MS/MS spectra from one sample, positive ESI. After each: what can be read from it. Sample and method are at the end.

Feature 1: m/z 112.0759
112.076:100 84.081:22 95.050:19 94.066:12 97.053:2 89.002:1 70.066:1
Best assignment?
Ion formula C6H10NO+; adduct and structure open. Retention 9.5 min.
Fragment ions: m/z 112.076 C6H10NO+ (precursor); m/z 95.050 C6H7O+ (NH3 lost); m/z 94.066 C6H8N+ (H2O lost); m/z 84.081 C5H10N+ (CO lost)

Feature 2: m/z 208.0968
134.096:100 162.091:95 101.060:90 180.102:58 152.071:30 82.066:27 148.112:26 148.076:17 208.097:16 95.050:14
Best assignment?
Ion formula C11H14NO3+; adduct and structure open. Retention 9.9 min.
Fragment ions: m/z 208.097 C11H14NO3+ (precursor); m/z 180.102 C10H14NO2+ (CO lost); m/z 162.091 C10H12NO+ (CH2O2 lost); m/z 152.071 C8H10NO2+ (C3H4O lost); m/z 148.076 C9H10NO+ (C2H4O2 lost); m/z 134.096 C9H12N+ (C2H2O3 lost); m/z 101.060 C5H9O2+; m/z 95.050 C6H7O+; m/z 82.066 C5H8N+

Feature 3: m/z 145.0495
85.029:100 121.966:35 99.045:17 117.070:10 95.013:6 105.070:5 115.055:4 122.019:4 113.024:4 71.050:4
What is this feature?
Ion formula C6H9O4+; adduct and structure open. Retention 10.2 min.
Fragment ions: m/z 99.045 C5H7O2+ (CH2O2 lost); m/z 95.013 C5H3O2+ (CH6O2 lost); m/z 85.029 C4H5O2+ (C2H4O2 lost)

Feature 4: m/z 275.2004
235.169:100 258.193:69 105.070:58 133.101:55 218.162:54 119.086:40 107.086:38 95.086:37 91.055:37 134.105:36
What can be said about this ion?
Ion formula C18H27O2+; adduct and structure open. Retention 10.2 min.
Fragment ions: m/z 235.169 C15H23O2+ (C3H4 lost); m/z 133.101 C10H13+; m/z 119.086 C9H11+; m/z 107.086 C8H11+; m/z 105.070 C8H9+; m/z 95.086 C7H11+; m/z 91.055 C7H7+

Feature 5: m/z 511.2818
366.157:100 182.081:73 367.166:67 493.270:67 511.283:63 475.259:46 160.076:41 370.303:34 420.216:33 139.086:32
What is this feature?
C29H39N2O6+; most likely C29H38N2O6 as [M+H]+. No structure assigned. Retention 10.3 min.
Fragment ions: m/z 511.283 C29H39N2O6+ (precursor); m/z 493.270 C29H37N2O5+ (H2O lost); m/z 475.259 C29H35N2O4+ (2 H2O lost); m/z 420.216 C26H30NO4+ (C3H9NO2 lost); m/z 367.166 C21H23N2O4+; m/z 366.157 C21H22N2O4+•; m/z 182.081 C9H12NO3+; m/z 160.076 C10H10NO+; m/z 139.086 C7H11N2O+

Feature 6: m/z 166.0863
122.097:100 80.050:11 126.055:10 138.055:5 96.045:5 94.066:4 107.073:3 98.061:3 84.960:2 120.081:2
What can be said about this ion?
Ion formula C9H12NO2+; adduct and structure open. Retention 10.5 min.
Fragment ions: m/z 138.055 C7H8NO2+ (C2H4 lost); m/z 126.055 C6H8NO2+ (C3H4 lost); m/z 122.097 C8H12N+ (CO2 lost); m/z 96.045 C5H6NO+ (C4H6O lost); m/z 80.050 C5H6N+ (C4H6O2 lost)

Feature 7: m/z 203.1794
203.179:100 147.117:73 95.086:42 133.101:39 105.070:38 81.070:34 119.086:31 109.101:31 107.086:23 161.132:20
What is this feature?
Ion formula C15H23+; adduct and structure open. Retention 10.5 min.
Fragment ions: m/z 203.179 C15H23+ (precursor); m/z 161.132 C12H17+ (C3H6 lost); m/z 147.117 C11H15+ (C4H8 lost); m/z 133.101 C10H13+ (C5H10 lost); m/z 119.086 C9H11+ (C6H12 lost); m/z 109.101 C8H13+ (C7H10 lost); m/z 107.086 C8H11+ (C7H12 lost); m/z 105.070 C8H9+ (C7H14 lost); m/z 95.086 C7H11+; m/z 81.070 C6H9+

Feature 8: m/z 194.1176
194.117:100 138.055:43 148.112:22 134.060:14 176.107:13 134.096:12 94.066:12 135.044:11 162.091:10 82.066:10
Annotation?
C11H16NO2+; most likely C11H15NO2 as [M+H]+. No structure assigned. Retention 10.6 min.
Fragment ions: m/z 194.117 C11H16NO2+ (precursor); m/z 176.107 C11H14NO+ (H2O lost); m/z 162.091 C10H12NO+ (CH4O lost); m/z 148.112 C10H14N+ (CH2O2 lost); m/z 138.055 C7H8NO2+ (C4H8 lost); m/z 135.044 C8H7O2+ (C3H9N lost); m/z 134.096 C9H12N+ (C2H4O2 lost); m/z 134.060 C8H8NO+ (C3H8O lost); m/z 94.066 C6H8N+; m/z 82.066 C5H8N+

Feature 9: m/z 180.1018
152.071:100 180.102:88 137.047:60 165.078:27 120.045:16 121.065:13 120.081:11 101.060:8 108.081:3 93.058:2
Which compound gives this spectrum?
Ion formula C10H14NO2+; adduct and structure open. Retention 10.6 min.
Fragment ions: m/z 180.102 C10H14NO2+ (precursor); m/z 165.078 C9H11NO2+•; m/z 152.071 C8H10NO2+ (C2H4 lost); m/z 137.047 C7H7NO2+•; m/z 121.065 C8H9O+ (C2H5NO lost); m/z 120.081 C8H10N+ (C2H4O2 lost); m/z 120.045 C7H6NO+ (C3H8O lost); m/z 101.060 C5H9O2+ (C5H5N lost)

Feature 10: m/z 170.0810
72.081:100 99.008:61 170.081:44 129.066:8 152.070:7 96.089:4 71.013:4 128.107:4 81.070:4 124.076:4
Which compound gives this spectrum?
Ion formula C8H12NO3+; adduct and structure open. Retention 10.7 min.
Fragment ions: m/z 170.081 C8H12NO3+ (precursor); m/z 152.070 C8H10NO2+ (H2O lost); m/z 99.008 C4H3O3+ (C4H9N lost); m/z 72.081 C4H10N+ (C4H2O3 lost); m/z 71.013 C3H3O2+ (C5H9NO lost)

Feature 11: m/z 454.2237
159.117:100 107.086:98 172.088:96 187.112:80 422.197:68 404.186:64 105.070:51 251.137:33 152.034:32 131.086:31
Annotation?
Ion formula C26H32NO6+; adduct and structure open. Retention 10.9 min.
Fragment ions: m/z 422.197 C25H28NO5+ (CH4O lost); m/z 404.186 C25H26NO4+ (CH6O2 lost); m/z 187.112 C13H15O+; m/z 172.088 C12H12O+•; m/z 159.117 C12H15+; m/z 152.034 C7H6NO3+; m/z 131.086 C10H11+; m/z 107.086 C8H11+; m/z 105.070 C8H9+

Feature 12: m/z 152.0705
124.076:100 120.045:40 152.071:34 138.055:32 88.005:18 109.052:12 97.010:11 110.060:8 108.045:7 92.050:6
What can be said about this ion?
Ion formula C8H10NO2+; adduct and structure open. Retention 11.0 min.
Fragment ions: m/z 152.071 C8H10NO2+ (precursor); m/z 138.055 C7H8NO2+ (CH2 lost); m/z 124.076 C7H10NO+ (CO lost); m/z 120.045 C7H6NO+ (CH4O lost); m/z 110.060 C6H8NO+ (C2H2O lost); m/z 109.052 C6H7NO+•; m/z 108.045 C6H6NO+ (C2H4O lost); m/z 92.050 C6H6N+ (C2H4O2 lost)

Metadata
Acquired on: Q Exactive
Medium: modified YMS agar
Extract: ethyl acetate
Run type: medium control
Project: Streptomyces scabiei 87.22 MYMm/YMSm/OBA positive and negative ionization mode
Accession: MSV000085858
